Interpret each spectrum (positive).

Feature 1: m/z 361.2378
361.2379 999 precursor
283.2062 703 C20H27O+
127.1116 543 C8H15O+
197.1325 475 C15H17+
209.1326 316
330.2431 308
157.1014 306
265.1957 290 C20H25+
301.2172 274
143.0857 273 C11H11+
155.0859 265 C12H11+
145.1010 259
171.1171 240
296.2018 235
ID: The ion is C22H33O4+. Confidence 1.00. Eluted at 13.7 min.

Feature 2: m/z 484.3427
256.1703 999 C17H22NO+
466.3317 779 C30H44NO3+
484.3424 362 precursor
239.1435 350 C17H19O+
281.1905 263 C20H25O+
91.0542 257 C7H7+
197.1324 182 C15H17+
341.2109 153 C22H29O3+
434.3041 143 C29H40NO2+
452.3162 138 C29H42NO3+
195.1174 112 C15H15+
155.0857 102 C12H11+
225.1275 90 C16H17O+
221.1335 77
ID: The ion is C30H46NO4+. Confidence 0.95. Eluted at 13.8 min.

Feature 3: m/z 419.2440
281.1903 999 C20H25O+
341.2115 220 C22H29O3+
299.2010 196 C20H27O2+
105.0699 171 C8H9+
197.1328 135 C15H17+
109.1008 125 C8H13+
169.1022 122
157.1017 111
143.0853 110 C11H11+
183.1166 106
145.1013 96
213.1276 93 C15H17O+
253.1965 90
225.1286 88
ID: Level 3: related to the [M+H]+ ion of a known compound, CC(=O)OC1CCC2(C)C(=CCC3C2CCC2(C)C3CC3OC32C(C)OC(C)=O)C1, with +O -CH2 (+1.9793 Da). So [M+H]+ of C24H34O6. The formula is firmer than the structure. Eluted at 13.8 min.

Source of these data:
Source: Dictyota menstrualis
Instrument: impact II
Preparation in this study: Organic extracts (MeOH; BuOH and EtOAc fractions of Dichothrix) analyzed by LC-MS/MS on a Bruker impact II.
Study: Sea Urchin Feeding studies
